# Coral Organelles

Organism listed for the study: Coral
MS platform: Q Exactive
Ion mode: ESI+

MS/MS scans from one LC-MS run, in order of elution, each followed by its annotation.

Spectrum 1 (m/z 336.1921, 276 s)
ion at 75.0556, 11 = C2H7N2O+
ion at 84.0810, 3
ion at 86.0966, 33 = C5H12N+
ion at 120.0809, 30 = C8H10N+
ion at 143.1180, 100 = C7H15N2O+
ion at 166.0864, 26 = C9H12NO2+
ion at 171.1129, 18 = C8H15N2O2+
Identity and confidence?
Ion C17H26N3O4+, likely [M+H]+ of C17H25N3O4; structure open.
Structure candidates for C17H25N3O4 [M+H]+, most likely first: Gly-Leu-Phe, CC(C)CC(NC(=O)CN)C(=O)NC(Cc1ccccc1)C(=O)O, p=15% | Leu-Gly-Phe, CC(C)CC(N)C(=O)NCC(=O)NC(Cc1ccccc1)C(=O)O, p=5% | Val-Ala-Phe, CC(NC(=O)C(N)C(C)C)C(=O)NC(Cc1ccccc1)C(=O)O, p=4% | not listed, p=76%

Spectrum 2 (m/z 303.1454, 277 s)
ion at 84.0811, 3
ion at 86.0407, 2
ion at 86.0966, 16 = C5H12N+
ion at 106.0501, 3
ion at 120.0655, 3
ion at 120.0808, 8 = C8H10N+
ion at 144.0769, 100 = C5H10N3O2+
ion at 160.0756, 11 = C10H10NO+
ion at 164.0203, 2
ion at 268.9563, 3
Identity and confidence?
Formula only (level 4): C15H18N4O3, [M+H]+.

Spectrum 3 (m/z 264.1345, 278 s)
ion at 121.0647, 3
ion at 146.0601, 4 = C9H8NO+
ion at 148.0757, 4
ion at 180.1020, 34 = C10H14NO2+ (loss of C3H4N2O)
ion at 217.0848, 6
ion at 232.1083, 100 = C12H14N3O2+ (loss of CH4O)
ion at 264.1345, 30 = C13H18N3O3+ (precursor)
Which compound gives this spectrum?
Ion C13H18N3O3+, likely [M+H]+ of C13H17N3O3; structure open.

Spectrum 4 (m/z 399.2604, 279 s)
ion at 84.0447, 8 = C4H6NO+
ion at 84.0810, 5 = C5H10N+
ion at 86.0966, 100 = C5H12N+
ion at 87.0554, 2
ion at 102.0554, 3
ion at 110.0715, 3
ion at 115.0503, 2
ion at 116.0708, 28 = C5H10NO2+
ion at 120.0808, 4 = C8H10N+
ion at 123.0415, 3
ion at 129.1026, 3
ion at 130.0501, 13 = C5H8NO3+
ion at 143.1179, 22 = C7H15N2O+
ion at 147.0766, 14 = C5H11N2O3+
ion at 156.1383, 17 = C9H18NO+
ion at 167.0816, 2
ion at 171.1130, 16 = C8H15N2O2+
ion at 183.1489, 5 = C10H19N2O+
ion at 184.1077, 3
ion at 200.1390, 4
ion at 212.1032, 24 = C9H14N3O3+
ion at 214.1196, 12 = C9H16N3O3+
ion at 227.2121, 14 = C13H27N2O+
ion at 228.1334, 3
ion at 229.1551, 32 = C11H21N2O3+
ion at 239.1748, 3
ion at 260.1601, 6 = C11H22N3O4+
ion at 280.1658, 2
ion at 284.1968, 7 = C14H26N3O3+
ion at 325.1863, 6
What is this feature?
Ion C19H35N4O5+, likely [M+H]+ of C19H34N4O5; structure open.

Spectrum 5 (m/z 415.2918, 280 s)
ion at 81.8718, 3
ion at 84.0444, 2
ion at 84.0808, 8 = C5H10N+
ion at 86.0966, 100 = C5H12N+
ion at 86.9315, 3
ion at 116.0704, 7 = C5H10NO2+
ion at 120.0440, 3
ion at 120.0806, 4 = C8H10N+
ion at 123.0417, 5
ion at 127.0875, 3
ion at 129.1022, 7 = C6H13N2O+
ion at 130.0498, 6 = C5H8NO3+
ion at 130.0647, 3
ion at 132.1018, 20 = C6H14NO2+
ion at 137.0576, 4
ion at 141.1022, 16 = C7H13N2O+
ion at 147.0765, 11 = C5H11N2O3+
ion at 148.0601, 3
ion at 157.1334, 10 = C8H17N2O+
ion at 159.0922, 6 = C10H11N2+
ion at 171.1130, 5 = C8H15N2O2+
ion at 185.1287, 10 = C9H17N2O2+
ion at 185.1650, 82 = C10H21N2O+
ion at 187.0862, 5 = C11H11N2O+
ion at 196.0180, 2
ion at 203.1393, 31 = C9H19N2O3+
ion at 209.0786, 5
ion at 213.1598, 46 = C11H21N2O2+
ion at 231.1703, 3
ion at 267.1156, 5
ion at 272.1755, 9
ion at 284.1972, 10 = C14H26N3O3+
ion at 300.1711, 5
ion at 311.1472, 3
ion at 316.2217, 3
ion at 350.3143, 3
What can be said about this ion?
Ion C20H39N4O5+, likely [M+H]+ of C20H38N4O5; structure open.

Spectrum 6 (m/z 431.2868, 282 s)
ion at 84.0447, 3
ion at 84.0812, 2
ion at 86.0966, 100 = C5H12N+
ion at 87.0553, 3
ion at 116.0709, 3
ion at 120.0810, 3
ion at 132.1020, 10 = C6H14NO2+
ion at 159.1129, 26 = C7H15N2O2+
ion at 164.0736, 3
ion at 173.1285, 30 = C8H17N2O2+
ion at 183.1132, 2
ion at 185.1649, 24 = C10H21N2O+
ion at 187.1075, 17 = C8H15N2O3+
ion at 201.1236, 21 = C9H17N2O3+
ion at 209.0786, 2
ion at 213.1599, 11 = C11H21N2O2+
ion at 219.1340, 20 = C9H19N2O4+
ion at 221.0768, 2
ion at 225.0668, 3
ion at 226.0687, 5
ion at 231.1706, 10 = C11H23N2O3+
ion at 245.1863, 17 = C12H25N2O3+
ion at 282.1817, 6 = C14H24N3O3+
ion at 300.1925, 9 = C14H26N3O4+
ion at 332.2177, 3
ion at 400.0134, 15
What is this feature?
Ion C20H39N4O6+, likely [M+H]+ of C20H38N4O6; structure open.

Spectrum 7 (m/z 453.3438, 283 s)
ion at 83.0855, 2 = C6H11+
ion at 84.0451, 2 = C4H6NO+
ion at 84.0809, 3 = C5H10N+
ion at 86.0966, 7 = C5H12N+
ion at 100.1121, 21 = C6H14N+
ion at 111.0444, 2 = C6H7O2+
ion at 120.0806, 7 = C8H10N+
ion at 127.0865, 2 = C6H11N2O+
ion at 128.0706, 3 = C6H10NO2+
ion at 139.0867, 3 = C7H11N2O+
ion at 140.0703, 3 = C7H10NO2+
ion at 159.0915, 2 = C10H11N2+
ion at 175.1180, 2
ion at 182.0187, 2
ion at 182.1535, 7 = C11H20NO+
ion at 209.1649, 25 = C12H21N2O+
ion at 210.1488, 25 = C12H20NO2+
ion at 226.1924, 9 = C12H24N3O+
ion at 228.1596, 2 = C12H22NO3+
ion at 326.2805, 5 = C18H36N3O2+
ion at 336.2286, 9 = C18H30N3O3+
ion at 340.1847, 10
ion at 403.6632, 2
ion at 435.3333, 30 = C24H43N4O3+ (loss of H2O)
ion at 453.3434, 100 = C24H45N4O4+ (precursor)
What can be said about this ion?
The ion is C24H45N4O4+.

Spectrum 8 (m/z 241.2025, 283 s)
ion at 84.0559, 4 = C3H6N3+
ion at 95.0856, 1 = C7H11+
ion at 98.0714, 2 = C4H8N3+
ion at 107.0856, 1
ion at 112.0870, 21 = C5H10N3+
ion at 121.1012, 1
ion at 123.0804, 1
ion at 129.1135, 11 = C5H13N4+
ion at 157.0762, 3
ion at 181.1331, 1
ion at 182.1542, 1
ion at 183.1017, 1
ion at 185.0714, 1
ion at 223.1328, 1
ion at 223.1919, 9 = C12H23N4+ (loss of H2O)
ion at 241.2025, 100 = C12H25N4O+ (precursor)
What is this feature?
Ion C12H25N4O+, likely [M+H]+ of C12H24N4O; structure open.
